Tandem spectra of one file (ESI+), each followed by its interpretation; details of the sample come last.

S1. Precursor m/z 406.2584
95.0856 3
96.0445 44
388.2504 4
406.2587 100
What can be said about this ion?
The ion is C23H36NO5+. Confidence 0.98. Retention time: 4.7 min.
Fragment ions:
- 95.0856 = C7H11+
- 96.0445 = C5H6NO+
- 406.2587 = precursor

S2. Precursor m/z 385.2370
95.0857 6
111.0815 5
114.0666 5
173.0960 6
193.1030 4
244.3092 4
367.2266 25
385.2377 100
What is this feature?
The ion is C24H33O4+. Confidence 0.98. Retention time: 4.9 min.
Fragment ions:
- 95.0857 = C7H11+
- 173.0960 = C12H13O+
- 367.2266 = C24H31O3+ (loss of H2O)
- 385.2377 = precursor

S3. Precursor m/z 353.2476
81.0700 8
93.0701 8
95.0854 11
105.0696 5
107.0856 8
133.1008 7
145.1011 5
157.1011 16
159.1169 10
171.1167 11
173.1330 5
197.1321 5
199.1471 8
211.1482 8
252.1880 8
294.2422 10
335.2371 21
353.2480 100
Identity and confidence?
The ion is C24H33O2+. Confidence 0.99. Retention time: 4.9 min.
Fragment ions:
- 81.0700 = C6H9+
- 93.0701 = C7H9+
- 95.0854 = C7H11+
- 105.0696 = C8H9+
- 107.0856 = C8H11+
- 133.1008 = C10H13+
- 145.1011 = C11H13+
- 157.1011 = C12H13+
- 159.1169 = C12H15+
- 171.1167 = C13H15+
- 173.1330 = C13H17+
- 197.1321 = C15H17+
- 199.1471 = C15H19+
- 211.1482 = C16H19+
- 252.1880 = C19H24+•
- 335.2371 = C24H31O+ (loss of H2O)
- 353.2480 = precursor

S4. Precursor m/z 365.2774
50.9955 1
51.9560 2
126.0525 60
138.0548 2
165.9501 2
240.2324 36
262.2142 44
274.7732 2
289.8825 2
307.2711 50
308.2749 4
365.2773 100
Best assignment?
Lauramidopropyl betaine, CCCCCCCCCCCC(=O)NCCC[N+](C)(C)CC(=O)[O-] or a close isomer (C19H38N2O3, [M+Na]+). Confidence 0.94. Retention time: 4.9 min.
Fragment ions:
- 126.0525 = C4H9NNaO2+
- 240.2324 = C15H30NO+
- 262.2142 = C15H29NNaO+
- 307.2711 = C17H36N2NaO+ (loss of C2H2O2)
- 365.2773 = precursor
Possible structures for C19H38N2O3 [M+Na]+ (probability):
- Lauramidopropyl betaine, CCCCCCCCCCCC(=O)NCCC[N+](C)(C)CC(=O)[O-], p=0.94
- something else, p=0.06

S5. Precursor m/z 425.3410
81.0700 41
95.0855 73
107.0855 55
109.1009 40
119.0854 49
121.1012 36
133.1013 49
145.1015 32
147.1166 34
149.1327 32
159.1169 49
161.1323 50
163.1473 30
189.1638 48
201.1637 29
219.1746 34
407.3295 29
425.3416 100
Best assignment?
Level 3: related to the [M+H]+ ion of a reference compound, CC(=CCCC(C)C1CCC2(C)C3=CCC4C(C)(C)C(=O)CCC4(C)C3CCC12C)C(=O)O, with -CH2O (-30.0106 Da). So [M+H]+ of C29H44O2. Treat the relationship as a lead only. Retention time: 5.0 min.
Fragment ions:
- 81.0700 = C6H9+
- 95.0855 = C7H11+
- 107.0855 = C8H11+
- 109.1009 = C8H13+
- 119.0854 = C9H11+
- 121.1012 = C9H13+
- 133.1013 = C10H13+
- 145.1015 = C11H13+
- 147.1166 = C11H15+
- 149.1327 = C11H17+
- 159.1169 = C12H15+
- 161.1323 = C12H17+
- 163.1473 = C12H19+
- 189.1638 = C14H21+
- 201.1637 = C15H21+
- 219.1746 = C15H23O+
- 407.3295 = C29H43O+ (loss of H2O)
- 425.3416 = precursor

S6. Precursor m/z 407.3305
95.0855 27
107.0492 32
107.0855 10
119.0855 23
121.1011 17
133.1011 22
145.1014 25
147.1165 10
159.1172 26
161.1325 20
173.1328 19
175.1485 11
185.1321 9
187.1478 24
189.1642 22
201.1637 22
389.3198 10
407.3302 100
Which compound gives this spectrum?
The ion is C29H43O+. Confidence 0.95. Retention time: 5.0 min.
Fragment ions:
- 95.0855 = C7H11+
- 107.0492 = C7H7O+
- 107.0855 = C8H11+
- 119.0855 = C9H11+
- 121.1011 = C9H13+
- 133.1011 = C10H13+
- 145.1014 = C11H13+
- 147.1165 = C11H15+
- 159.1172 = C12H15+
- 161.1325 = C12H17+
- 173.1328 = C13H17+
- 175.1485 = C13H19+
- 185.1321 = C14H17+
- 187.1478 = C14H19+
- 189.1642 = C14H21+
- 201.1637 = C15H21+
- 389.3198 = C29H41+ (loss of H2O)
- 407.3302 = precursor

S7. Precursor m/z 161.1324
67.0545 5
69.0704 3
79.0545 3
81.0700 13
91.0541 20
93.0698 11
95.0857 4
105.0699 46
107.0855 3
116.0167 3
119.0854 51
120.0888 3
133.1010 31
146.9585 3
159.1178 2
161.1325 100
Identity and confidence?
The ion is C12H17+. Confidence 0.99. Retention time: 5.0 min.
Fragment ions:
- 67.0545 = C5H7+ (loss of C7H10)
- 69.0704 = C5H9+ (loss of C7H8)
- 79.0545 = C6H7+ (loss of C6H10)
- 81.0700 = C6H9+ (loss of C6H8)
- 91.0541 = C7H7+ (loss of C5H10)
- 93.0698 = C7H9+ (loss of C5H8)
- 95.0857 = C7H11+ (loss of C5H6)
- 105.0699 = C8H9+ (loss of C4H8)
- 107.0855 = C8H11+ (loss of C4H6)
- 119.0854 = C9H11+ (loss of C3H6)
- 133.1010 = C10H13+ (loss of C2H4)
- 161.1325 = precursor

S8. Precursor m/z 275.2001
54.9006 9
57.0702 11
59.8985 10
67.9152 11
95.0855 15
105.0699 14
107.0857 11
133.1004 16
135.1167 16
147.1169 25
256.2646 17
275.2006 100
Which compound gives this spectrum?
The ion is C18H27O2+. Confidence 0.97. Retention time: 5.0 min.
Fragment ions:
- 57.0702 = C4H9+
- 95.0855 = C7H11+
- 105.0699 = C8H9+
- 107.0857 = C8H11+
- 133.1004 = C10H13+
- 135.1167 = C10H15+
- 147.1169 = C11H15+
- 275.2006 = precursor
Possible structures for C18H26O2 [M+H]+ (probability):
- CC(=O)CCC=C(C)C=CC1C(C)=CC(=O)CC1(C)C, p=0.11
- (5alpha)-Estrane-3,17-dione, CC12CCC3C4CCC(=O)CC4CCC3C1CCC2=O, p=0.09
- 3-cyclopentyl-3-(2,3,5,6-tetramethylphenyl)propanoic acid, Cc1cc(C)c(C)c(C(CC(=O)O)C2CCCC2)c1C, p=0.04
- something else, p=0.76

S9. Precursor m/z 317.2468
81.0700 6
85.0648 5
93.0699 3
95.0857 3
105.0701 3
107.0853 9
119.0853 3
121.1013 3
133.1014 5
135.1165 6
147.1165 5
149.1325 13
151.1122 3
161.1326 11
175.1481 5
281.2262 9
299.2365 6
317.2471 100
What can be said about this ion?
Ion C21H33O2+, likely [M+H]+ of C21H32O2; structure open. Confidence 0.93. Retention time: 5.1 min.
Fragment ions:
- 81.0700 = C6H9+
- 85.0648 = C5H9O+
- 93.0699 = C7H9+
- 95.0857 = C7H11+
- 105.0701 = C8H9+
- 107.0853 = C8H11+
- 119.0853 = C9H11+
- 121.1013 = C9H13+
- 133.1014 = C10H13+
- 135.1165 = C10H15+
- 147.1165 = C11H15+
- 149.1325 = C11H17+
- 151.1122 = C10H15O+
- 161.1326 = C12H17+
- 175.1481 = C13H19+
- 281.2262 = C21H29+ (loss of 2 H2O)
- 299.2365 = C21H31O+ (loss of H2O)
- 317.2471 = precursor
Possible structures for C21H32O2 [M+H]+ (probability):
- CC(=O)C1=CCC2C3CCC4CC(O)CCC4(C)C3CCC12C, p=0.30
- CC(=O)C1CC(=O)C2C3CCC4CCCCC4(C)C3CCC12C, p=0.04
- something else, p=0.66

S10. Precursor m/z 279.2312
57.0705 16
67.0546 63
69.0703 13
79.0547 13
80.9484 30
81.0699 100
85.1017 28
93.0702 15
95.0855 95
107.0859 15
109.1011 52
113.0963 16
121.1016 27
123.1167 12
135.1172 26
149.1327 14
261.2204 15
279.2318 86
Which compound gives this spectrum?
The ion is C18H31O2+. Confidence 1.00. Retention time: 5.1 min.
Fragment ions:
- 57.0705 = C4H9+
- 67.0546 = C5H7+
- 69.0703 = C5H9+
- 79.0547 = C6H7+
- 81.0699 = C6H9+
- 85.1017 = C6H13+
- 93.0702 = C7H9+
- 95.0855 = C7H11+
- 107.0859 = C8H11+
- 109.1011 = C8H13+
- 113.0963 = C7H13O+
- 121.1016 = C9H13+
- 123.1167 = C9H15+
- 135.1172 = C10H15+
- 149.1327 = C11H17+
- 261.2204 = C18H29O+ (loss of H2O)
- 279.2318 = precursor

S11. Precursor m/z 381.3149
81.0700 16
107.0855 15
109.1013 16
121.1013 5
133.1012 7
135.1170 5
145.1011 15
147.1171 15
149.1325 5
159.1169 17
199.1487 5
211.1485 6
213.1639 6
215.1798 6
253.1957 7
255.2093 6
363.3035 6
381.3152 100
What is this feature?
The ion is C27H41O+. Class: Steroids and steroid derivatives. Confidence 1.00. Retention time: 5.1 min.
Fragment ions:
- 81.0700 = C6H9+
- 107.0855 = C8H11+
- 109.1013 = C8H13+
- 121.1013 = C9H13+
- 133.1012 = C10H13+
- 135.1170 = C10H15+
- 145.1011 = C11H13+
- 147.1171 = C11H15+
- 149.1325 = C11H17+
- 159.1169 = C12H15+
- 199.1487 = C15H19+
- 211.1485 = C16H19+
- 213.1639 = C16H21+
- 215.1798 = C16H23+
- 253.1957 = C19H25+
- 363.3035 = C27H39+ (loss of H2O)
- 381.3152 = precursor

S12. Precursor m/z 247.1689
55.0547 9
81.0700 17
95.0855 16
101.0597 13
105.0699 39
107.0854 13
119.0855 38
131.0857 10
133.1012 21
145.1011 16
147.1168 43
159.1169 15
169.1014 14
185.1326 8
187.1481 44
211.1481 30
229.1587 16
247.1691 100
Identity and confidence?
The ion is C16H23O2+. Confidence 1.00. Retention time: 5.1 min.
Fragment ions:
- 55.0547 = C4H7+
- 81.0700 = C6H9+
- 95.0855 = C7H11+
- 101.0597 = C5H9O2+
- 105.0699 = C8H9+
- 107.0854 = C8H11+
- 119.0855 = C9H11+
- 131.0857 = C10H11+
- 133.1012 = C10H13+
- 145.1011 = C11H13+
- 147.1168 = C11H15+
- 159.1169 = C12H15+ (loss of C4H8O2)
- 169.1014 = C13H13+ (loss of C3H10O2)
- 185.1326 = C14H17+ (loss of C2H6O2)
- 187.1481 = C14H19+ (loss of C2H4O2)
- 211.1481 = C16H19+ (loss of 2 H2O)
- 229.1587 = C16H21O+ (loss of H2O)
- 247.1691 = precursor

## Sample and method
Source: Rattus norvegicus
MS platform: Q Exactive
Preparation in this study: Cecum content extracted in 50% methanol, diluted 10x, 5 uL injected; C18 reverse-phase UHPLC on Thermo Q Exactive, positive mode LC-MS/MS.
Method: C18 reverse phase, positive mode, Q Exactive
Setting: site MI
Material: cecum
Extract: 50% MeOH
Title: CMI - SEED - Cecum Metabolomics
